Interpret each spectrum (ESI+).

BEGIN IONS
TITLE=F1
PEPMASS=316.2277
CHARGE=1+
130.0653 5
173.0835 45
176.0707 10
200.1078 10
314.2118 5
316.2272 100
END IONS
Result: Likely formula C20H29NO2 ([M+H]+, ion C20H30NO2+). Likely class: Quinolines and derivatives. (p = 0.97). RT = 12.3 min.
Fragment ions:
316.2272 C20H30NO2+ (precursor)
200.1078 C13H14NO+
176.0707 C10H10NO2+
173.0835 C11H11NO+•
130.0653 C9H8N+
Ranked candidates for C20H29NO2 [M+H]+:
2-decyl-1-hydroxy-3-methylquinolin-4-one, CCCCCCCCCCc1c(C)c(=O)c2ccccc2n1O, p=0.25
3-decyl-1-hydroxy-2-methylquinolin-4-one, CCCCCCCCCCc1c(C)n(O)c2ccccc2c1=O, p=0.07
1-methoxy-3-methyl-2-nonylquinolin-4-one, CCCCCCCCCc1c(C)c(=O)c2ccccc2n1OC, p=0.06
none of these, p=0.62

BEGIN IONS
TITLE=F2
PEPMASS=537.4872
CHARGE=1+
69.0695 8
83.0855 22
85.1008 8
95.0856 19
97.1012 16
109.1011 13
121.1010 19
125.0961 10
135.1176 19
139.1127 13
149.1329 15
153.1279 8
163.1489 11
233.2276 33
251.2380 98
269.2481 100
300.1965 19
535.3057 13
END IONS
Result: Ion formula C34H65O4+; adduct and structure open. Likely class: Fatty Acyls. (p = 1.00). RT = 15.5 min.
Fragment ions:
269.2481 C17H33O2+
163.1489 C12H19+
153.1279 C10H17O+
149.1329 C11H17+
139.1127 C9H15O+
135.1176 C10H15+
125.0961 C8H13O+
121.1010 C9H13+
109.1011 C8H13+
97.1012 C7H13+
95.0856 C7H11+
85.1008 C6H13+
83.0855 C6H11+
69.0695 C5H9+

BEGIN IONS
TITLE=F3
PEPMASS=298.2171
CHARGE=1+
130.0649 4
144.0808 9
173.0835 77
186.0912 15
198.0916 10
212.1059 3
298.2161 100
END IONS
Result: Likely formula C20H27NO ([M+H]+, ion C20H28NO+). Likely class: Quinolines and derivatives. (p = 0.94). RT = 12.3 min.
Fragment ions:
298.2161 C20H28NO+ (precursor)
198.0916 C13H12NO+
186.0912 C12H12NO+
173.0835 C11H11NO+•
144.0808 C10H10N+
130.0649 C9H8N+
Ranked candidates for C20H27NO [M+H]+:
2-dec-2-enyl-3-methyl-1H-quinolin-4-one, CCCCCCCC=CCc1[nH]c2ccccc2c(=O)c1C (in silico), p=0.08
3-ethyl-2-non-2-enyl-1H-quinolin-4-one, CCCCCCC=CCc1[nH]c2ccccc2c(=O)c1CC, p=0.07
1,3-dimethyl-2-[(E)-non-2-enyl]quinolin-4-one, CCCCCCC=CCc1c(C)c(=O)c2ccccc2n1C, p=0.04
none of these, p=0.81

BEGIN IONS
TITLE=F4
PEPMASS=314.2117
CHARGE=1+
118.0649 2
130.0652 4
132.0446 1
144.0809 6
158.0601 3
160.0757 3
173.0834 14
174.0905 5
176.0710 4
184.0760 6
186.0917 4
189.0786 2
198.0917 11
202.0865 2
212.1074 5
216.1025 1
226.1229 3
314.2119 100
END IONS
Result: Level 3: related to the [M+H]+ ion of a known compound, CCCCCCC=CCc1c(C)c(O)c2ccccc2[n+]1[O-], with +CH2 (+14.0157 Da). (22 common, 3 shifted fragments) So [M+H]+ of C20H27NO2. Most simply one more CH2 (methylated form or homolog), position undetermined. Treat the relationship as a lead only. RT = 11.6 min.
Fragment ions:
314.2119 C20H28NO2+ (precursor)
226.1229 C15H16NO+ loss of C5H12O
216.1025 C13H14NO2+ loss of C7H14
212.1074 C14H14NO+
202.0865 C12H12NO2+
198.0917 C13H12NO+
189.0786 C11H11NO2+•
186.0917 C12H12NO+
184.0760 C12H10NO+
176.0710 C10H10NO2+
174.0905 C11H12NO+
173.0834 C11H11NO+•
160.0757 C10H10NO+
158.0601 C10H8NO+
144.0809 C10H10N+
132.0446 C8H6NO+
130.0652 C9H8N+
118.0649 C8H8N+

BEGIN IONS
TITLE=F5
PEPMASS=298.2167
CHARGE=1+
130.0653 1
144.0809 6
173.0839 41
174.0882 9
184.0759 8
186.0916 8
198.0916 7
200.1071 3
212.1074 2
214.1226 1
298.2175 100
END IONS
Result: Likely formula C20H27NO ([M+H]+, ion C20H28NO+). Likely class: Quinolines and derivatives. (p = 0.97). RT = 11.8 min.
Fragment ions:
298.2175 C20H28NO+ (precursor)
212.1074 C14H14NO+ loss of C6H14
200.1071 C13H14NO+ loss of C7H14
198.0916 C13H12NO+
186.0916 C12H12NO+
184.0759 C12H10NO+
173.0839 C11H11NO+•
144.0809 C10H10N+
Ranked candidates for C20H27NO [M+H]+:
2-dec-2-enyl-3-methyl-1H-quinolin-4-one, CCCCCCCC=CCc1[nH]c2ccccc2c(=O)c1C (in silico), p=0.08
3-ethyl-2-non-2-enyl-1H-quinolin-4-one, CCCCCCC=CCc1[nH]c2ccccc2c(=O)c1CC, p=0.07
1,3-dimethyl-2-[(E)-non-2-enyl]quinolin-4-one, CCCCCCC=CCc1c(C)c(=O)c2ccccc2n1C, p=0.04
none of these, p=0.81

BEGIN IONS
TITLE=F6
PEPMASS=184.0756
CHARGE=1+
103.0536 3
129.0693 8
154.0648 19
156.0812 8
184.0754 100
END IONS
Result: Likely formula C12H9NO ([M+H]+, ion C12H10NO+). (p = 0.97). RT = 11.0 min.
Fragment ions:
184.0754 C12H10NO+ (precursor)
156.0812 C11H10N+ loss of CO
154.0648 C11H8N+ loss of CH2O
129.0693 C10H9+ loss of C2HNO
103.0536 C8H7+ loss of C4H3NO

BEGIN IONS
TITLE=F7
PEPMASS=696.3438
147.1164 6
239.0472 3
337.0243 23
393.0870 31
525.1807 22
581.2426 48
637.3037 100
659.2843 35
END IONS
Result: No confident match or formula. RT = 15.8 min

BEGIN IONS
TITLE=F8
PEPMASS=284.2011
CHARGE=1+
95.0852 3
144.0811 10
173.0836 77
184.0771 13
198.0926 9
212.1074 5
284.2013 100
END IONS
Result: Likely formula C19H25NO ([M+H]+, ion C19H26NO+). Likely class: Quinolines and derivatives. (p = 0.96). RT = 13.7 min.
Fragment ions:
284.2013 C19H26NO+ (precursor)
212.1074 C14H14NO+ loss of C5H12
173.0836 C11H11NO+•
144.0811 C10H10N+
Ranked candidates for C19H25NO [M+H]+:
3-methyl-2-[(E)-non-2-enyl]-1H-quinolin-4-one, CCCCCCC=CCc1[nH]c2ccccc2c(=O)c1C, p=0.48
none of these, p=0.52

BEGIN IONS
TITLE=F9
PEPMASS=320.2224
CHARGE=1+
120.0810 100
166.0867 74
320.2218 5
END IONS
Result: Likely formula C19H29NO3 ([M+H]+, ion C19H30NO3+). Likely class: Carboxylic acids and derivatives. (p = 0.90). RT = 11.5 min.
Fragment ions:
320.2218 C19H30NO3+ (precursor)
166.0867 C9H12NO2+
120.0810 C8H10N+
Ranked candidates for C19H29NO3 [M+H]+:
Phe-C10:0, CCCCCCCCCC(=O)NC(Cc1ccccc1)C(=O)O, p=0.22
none of these, p=0.78

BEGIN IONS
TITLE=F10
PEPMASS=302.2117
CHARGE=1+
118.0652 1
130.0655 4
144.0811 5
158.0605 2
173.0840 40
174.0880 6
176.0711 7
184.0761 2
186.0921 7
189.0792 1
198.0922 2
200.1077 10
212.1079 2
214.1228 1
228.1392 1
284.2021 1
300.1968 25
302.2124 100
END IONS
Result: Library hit: CCCCCCCCCc1c(C)c(O)c2ccccc2[n+]1[O-]; C19H27NO2; [M+H]+. RT = 11.5 min.
Fragment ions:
302.2124 C19H28NO2+ (precursor)
228.1392 C15H18NO+ loss of C4H10O
214.1228 C14H16NO+ loss of C5H12O
200.1077 C13H14NO+
186.0921 C12H12NO+
176.0711 C10H10NO2+ (*c1c(C)c(O)c2ccccc2[n+]1[O-])
173.0840 C11H11NO+•
158.0605 C10H8NO+
144.0811 C10H10N+
130.0655 C9H8N+
118.0652 C8H8N+

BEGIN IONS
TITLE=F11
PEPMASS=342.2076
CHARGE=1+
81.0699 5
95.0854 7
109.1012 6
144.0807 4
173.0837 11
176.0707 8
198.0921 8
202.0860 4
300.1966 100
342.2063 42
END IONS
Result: Ion formula C21H28NO3+; adduct and structure open. Likely class: Quinolines and derivatives. (p = 0.94). RT = 12.6 min.
Fragment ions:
342.2063 C21H28NO3+ (precursor)
300.1966 C19H26NO2+ loss of C2H2O
198.0921 C13H12NO+
176.0707 C10H10NO2+
173.0837 C11H11NO+•
109.1012 C8H13+
95.0854 C7H11+
81.0699 C6H9+

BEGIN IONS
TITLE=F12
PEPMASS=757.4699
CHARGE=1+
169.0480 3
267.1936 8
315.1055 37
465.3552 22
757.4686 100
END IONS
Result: Likely formula C38H70O13 ([M+Na]+, ion C38H70NaO13+). Likely class: Fatty Acyls. (p = 0.96). RT = 15.9 min.
Fragment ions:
757.4686 C38H70NaO13+ (precursor)
465.3552 C26H50NaO5+
315.1055 C12H20NaO8+
267.1936 C14H28NaO3+
169.0480 C6H10NaO4+
Ranked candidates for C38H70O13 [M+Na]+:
CCCCCCCCCCCC(CC(=O)OC(CCCCCCCCC)CC(=O)O)OC1OC(C)C(O)C(O)C1OC1OC(C)C(O)C(O)C1O (in silico), p=0.21
none of these, p=0.79

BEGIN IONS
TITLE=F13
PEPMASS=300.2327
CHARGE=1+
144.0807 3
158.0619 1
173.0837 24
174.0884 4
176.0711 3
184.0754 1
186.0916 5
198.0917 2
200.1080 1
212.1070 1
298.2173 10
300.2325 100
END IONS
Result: Likely formula C20H29NO ([M+H]+, ion C20H30NO+). Likely class: Quinolines and derivatives. (p = 0.99). RT = 12.3 min.
Fragment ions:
300.2325 C20H30NO+ (precursor)
186.0916 C12H12NO+
173.0837 C11H11NO+•
144.0807 C10H10N+
Ranked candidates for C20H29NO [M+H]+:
2-decyl-3-methyl-1H-quinolin-4-one, CCCCCCCCCCc1[nH]c2ccccc2c(=O)c1C (in silico), p=0.19
2-Undecyl-4(1H)-quinolinone, CCCCCCCCCCCc1cc(=O)c2ccccc2[nH]1, p=0.04
CCCCCCCCCCc1cc(OC)c2ccccc2n1, p=0.04
2-(6,7-dimethyloctyl)-3-methyl-1H-quinolin-4-one, Cc1c(CCCCCC(C)C(C)C)[nH]c2ccccc2c1=O, p=0.04
1-methyl-2-n-decylquinolin-4(1h)-one, CCCCCCCCCCc1cc(=O)c2ccccc2n1C, p=0.03
none of these, p=0.66

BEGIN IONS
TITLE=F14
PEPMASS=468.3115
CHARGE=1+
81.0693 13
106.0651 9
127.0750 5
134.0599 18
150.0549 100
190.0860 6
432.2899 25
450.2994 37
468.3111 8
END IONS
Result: Likely formula C29H41NO4 ([M+H]+, ion C29H42NO4+). Likely class: Prenol lipids. (p = 0.88). RT = 13.1 min.
Fragment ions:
468.3111 C29H42NO4+ (precursor)
450.2994 C29H40NO3+ loss of H2O
432.2899 C29H38NO2+ loss of 2 H2O
190.0860 C11H12NO2+
150.0549 C8H8NO2+
134.0599 C8H8NO+
127.0750 C7H11O2+
106.0651 C7H8N+
81.0693 C6H9+
Ranked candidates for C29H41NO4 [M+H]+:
Xanthomonic acid, CC(=CCCC(C)=CCc1cc(C(=O)O)ccc1N)CCC=C(C)CCC=C(C)CCC(=O)O, p=0.48
none of these, p=0.52

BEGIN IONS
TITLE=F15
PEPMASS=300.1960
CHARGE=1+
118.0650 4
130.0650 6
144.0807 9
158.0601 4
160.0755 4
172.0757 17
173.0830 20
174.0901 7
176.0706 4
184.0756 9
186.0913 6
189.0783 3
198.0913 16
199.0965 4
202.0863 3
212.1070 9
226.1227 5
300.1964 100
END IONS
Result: [M+H]+ of C19H25NO2; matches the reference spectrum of CCCCCCC=CCc1c(C)c(O)c2ccccc2[n+]1[O-]. RT = 10.9 min.
Fragment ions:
300.1964 C19H26NO2+ (precursor)
226.1227 C15H16NO+ loss of C4H10O
212.1070 C14H14NO+ loss of C5H12O
202.0863 C12H12NO2+ loss of C7H14
198.0913 C13H12NO+
189.0783 C11H11NO2+•
186.0913 C12H12NO+
184.0756 C12H10NO+
176.0706 C10H10NO2+ (*c1c(C)c(O)c2ccccc2[n+]1[O-])
173.0830 C11H11NO+•
172.0757 C11H10NO+
160.0755 C10H10NO+
158.0601 C10H8NO+
144.0807 C10H10N+
130.0650 C9H8N+
118.0650 C8H8N+

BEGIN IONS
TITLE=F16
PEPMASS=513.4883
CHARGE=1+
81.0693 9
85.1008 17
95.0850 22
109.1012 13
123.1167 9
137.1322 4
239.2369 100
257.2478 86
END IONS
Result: Ion formula C32H65O4+; adduct and structure open. Likely class: Fatty Acyls. (p = 1.00). RT = 15.8 min.
Fragment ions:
257.2478 C16H33O2+
239.2369 C16H31O+
137.1322 C10H17+
123.1167 C9H15+
109.1012 C8H13+
95.0850 C7H11+
85.1008 C6H13+
81.0693 C6H9+

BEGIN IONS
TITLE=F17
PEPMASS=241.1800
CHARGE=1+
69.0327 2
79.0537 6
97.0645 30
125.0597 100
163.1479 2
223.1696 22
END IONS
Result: Ion formula C14H25O3+; adduct and structure open. (p = 1.00). RT = 11.2 min.
Fragment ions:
223.1696 C14H23O2+ loss of H2O
125.0597 C7H9O2+
97.0645 C6H9O+
79.0537 C6H7+

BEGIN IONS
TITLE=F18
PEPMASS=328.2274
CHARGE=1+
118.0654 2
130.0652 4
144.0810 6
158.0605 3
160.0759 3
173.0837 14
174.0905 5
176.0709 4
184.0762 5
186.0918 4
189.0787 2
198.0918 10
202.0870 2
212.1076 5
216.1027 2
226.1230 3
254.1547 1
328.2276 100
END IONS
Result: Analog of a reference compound (CCCCCCC=CCc1c(C)c(O)c2ccccc2[n+]1[O-]); mass difference +28.0313, +C2H4. 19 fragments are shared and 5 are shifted. Ion C21H30NO2+, neutral C21H29NO2. The formula is firmer than the structure. RT = 12.4 min.
Fragment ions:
328.2276 C21H30NO2+ (precursor)
254.1547 C17H20NO+ loss of C4H10O
226.1230 C15H16NO+
216.1027 C13H14NO2+
212.1076 C14H14NO+
202.0870 C12H12NO2+
198.0918 C13H12NO+
189.0787 C11H11NO2+•
186.0918 C12H12NO+
184.0762 C12H10NO+
176.0709 C10H10NO2+
174.0905 C11H12NO+
173.0837 C11H11NO+•
160.0759 C10H10NO+
158.0605 C10H8NO+
144.0810 C10H10N+
130.0652 C9H8N+
118.0654 C8H8N+

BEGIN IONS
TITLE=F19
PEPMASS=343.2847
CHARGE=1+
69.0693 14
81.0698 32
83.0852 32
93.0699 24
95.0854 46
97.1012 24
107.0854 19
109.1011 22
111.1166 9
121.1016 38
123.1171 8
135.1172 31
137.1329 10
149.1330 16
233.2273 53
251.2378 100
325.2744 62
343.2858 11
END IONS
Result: Lipid MG 17:1 (C20H38O4, [M+H]+); chains and positions are not fixed. (p = 0.97). RT = 14.2 min.
Fragment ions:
343.2858 C20H39O4+ (precursor)
325.2744 C20H37O3+ loss of H2O
251.2378 C17H31O+ loss of C3H8O3
149.1330 C11H17+
137.1329 C10H17+
135.1172 C10H15+
123.1171 C9H15+
121.1016 C9H13+
111.1166 C8H15+
109.1011 C8H13+
107.0854 C8H11+
97.1012 C7H13+
95.0854 C7H11+
93.0699 C7H9+
83.0852 C6H11+
81.0698 C6H9+
69.0693 C5H9+

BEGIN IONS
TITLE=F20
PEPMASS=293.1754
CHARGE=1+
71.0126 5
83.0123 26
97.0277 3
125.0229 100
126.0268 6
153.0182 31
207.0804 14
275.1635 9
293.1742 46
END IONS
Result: Ion formula C17H25O4+; adduct and structure open. (p = 0.99). RT = 10.8 min.
Fragment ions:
293.1742 C17H25O4+ (precursor)
275.1635 C17H23O3+ loss of H2O
153.0182 C7H5O4+
125.0229 C6H5O3+
83.0123 C4H3O2+
71.0126 C3H3O2+

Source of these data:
Species: Burkholderia thailandensis
Mass spectrometer: impact II
Preparation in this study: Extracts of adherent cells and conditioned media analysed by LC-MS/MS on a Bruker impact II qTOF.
Material: bacterial culture extract
Strain: E264
Title: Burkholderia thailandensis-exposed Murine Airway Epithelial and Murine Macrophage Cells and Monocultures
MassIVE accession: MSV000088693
